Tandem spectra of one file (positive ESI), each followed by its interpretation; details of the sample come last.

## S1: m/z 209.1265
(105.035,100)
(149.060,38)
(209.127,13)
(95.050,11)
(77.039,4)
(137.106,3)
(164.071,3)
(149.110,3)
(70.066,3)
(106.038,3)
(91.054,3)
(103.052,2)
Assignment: N-(5-acetamidopentyl)acetamide, CC(=O)NCCCCCNC(C)=O; C9H18N2O2, [M+Na]+. No standard was run. Likely class: Carboxylic acids and derivatives. Another ion of the same compound would help confirm this. Elutes at 0.7 min.
Fragment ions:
77.039 C6H5+
95.050 C6H7O+
105.035 C7H5O+
209.127 precursor

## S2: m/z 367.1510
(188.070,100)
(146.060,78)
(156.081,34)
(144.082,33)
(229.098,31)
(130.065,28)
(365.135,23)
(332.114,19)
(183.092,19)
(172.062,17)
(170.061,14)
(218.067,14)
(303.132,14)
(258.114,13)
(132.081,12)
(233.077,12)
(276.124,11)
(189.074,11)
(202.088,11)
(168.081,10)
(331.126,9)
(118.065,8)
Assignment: C17H22N2O7, [M+H]+: 1-beta-D-Glucopyranosyl-L-tryptophan or an isomer (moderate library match). NC(Cc1cn(C2OC(CO)C(O)C(O)C2O)c2ccccc12)C(=O)O. Elutes at 0.8 min.
Fragment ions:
118.065 C8H8N+
130.065 C9H8N+
132.081 C9H10N+
144.082 C10H10N+
146.060 C9H8NO+
156.081 C11H10N+
168.081 C12H10N+
170.061 C11H8NO+
172.062 C7H10NO4+
183.092 C12H11N2+
188.070 C11H10NO2+
202.088 C12H12NO2+
218.067 C8H12NO6+
229.098 C13H13N2O2+
258.114 C15H16NO3+
276.124 C15H18NO4+ loss of C2H5NO3
332.114 C17H18NO6+ loss of H2O + NH3

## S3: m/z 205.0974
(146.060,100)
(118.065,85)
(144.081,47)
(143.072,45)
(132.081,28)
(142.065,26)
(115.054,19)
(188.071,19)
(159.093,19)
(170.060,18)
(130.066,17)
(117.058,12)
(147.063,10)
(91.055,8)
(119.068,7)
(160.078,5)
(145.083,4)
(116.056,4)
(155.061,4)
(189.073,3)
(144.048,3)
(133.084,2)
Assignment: [M+H]+, C11H12N2O2, NC(Cc1c[nH]c2ccccc12)C(=O)O, Tryptophan [level 2]. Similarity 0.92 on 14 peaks. Elutes at 0.8 min.
Fragment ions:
91.055 C7H7+
115.054 C9H7+ loss of C2H6N2O2
118.065 C8H8N+ (piece *c1c[nH]c2ccccc12)
130.066 C9H8N+ indolylmethyl (quinolinium)
132.081 C9H10N+ (piece *Cc1c[nH]c2ccccc12)
142.065 C10H8N+ loss of CH5NO2
144.081 C10H10N+ loss of CH3NO2
146.060 C9H8NO+ loss of C2H5NO
159.093 C10H11N2+ tryptophan immonium
170.060 C11H8NO+ loss of H2O + NH3
188.071 C11H10NO2+ loss of NH3

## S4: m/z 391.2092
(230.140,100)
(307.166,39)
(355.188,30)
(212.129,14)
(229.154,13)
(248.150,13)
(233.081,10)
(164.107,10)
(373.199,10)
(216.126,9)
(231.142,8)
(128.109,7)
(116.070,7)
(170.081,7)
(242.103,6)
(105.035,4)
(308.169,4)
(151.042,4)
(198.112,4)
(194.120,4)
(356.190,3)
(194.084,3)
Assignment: Likely formula C17H30N2O8 ([M+H]+, ion C17H31N2O8+). Likely class: Carboxylic acids and derivatives. Elutes at 1.2 min.
Fragment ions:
105.035 C7H5O+
116.070 C5H10NO2+
128.109 C7H14NO+
164.107 C10H14NO+
170.081 C8H12NO3+
212.129 C11H18NO3+
216.126 C10H18NO4+
229.154 C11H21N2O3+
230.140 C11H20NO4+
242.103 C11H16NO5+
248.150 C11H22NO5+
307.166 C16H23N2O4+ loss of CH8O4
355.188 C17H27N2O6+ loss of 2 H2O
373.199 C17H29N2O7+ loss of H2O
Ranked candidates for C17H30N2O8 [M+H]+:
CC(C)CC(NCC(=O)C(O)C(O)C(O)CO)C(=O)N1CCCC1C(=O)O (in silico) 0.17
CCC(C)C(NCC(=O)C(O)C(O)C(O)CO)C(=O)N1CCCC1C(=O)O (in silico) 0.03
something else 0.80

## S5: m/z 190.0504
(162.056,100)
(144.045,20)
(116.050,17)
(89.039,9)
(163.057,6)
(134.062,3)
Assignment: [M+H]+ of Kynurenic acid (C10H7NO3); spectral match. O=C(O)c1cc(=O)c2ccccc2[nH]1 Alternative with the same formula: 1-oxo-1,2-dihydroisoquinoline-3-carboxylic acid (O=C(O)c1cc2ccccc2c(=O)[nH]1). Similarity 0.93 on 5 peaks. Elutes at 1.3 min.
Fragment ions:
89.039 C7H5+
116.050 C8H6N+ loss of C2H2O3
134.062 C8H8NO+ loss of C2O2
144.045 C9H6NO+ loss of CH2O2
162.056 C9H8NO2+ loss of CO

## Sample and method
Source: Homo sapiens
Acquired on: maXis
Preparation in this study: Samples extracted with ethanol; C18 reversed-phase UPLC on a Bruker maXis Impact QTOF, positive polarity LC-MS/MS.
This injection: method: C18 RP-UPLC maXis Impact positive mode; clinical group: healthy late preterm infant; material: feces
Keywords: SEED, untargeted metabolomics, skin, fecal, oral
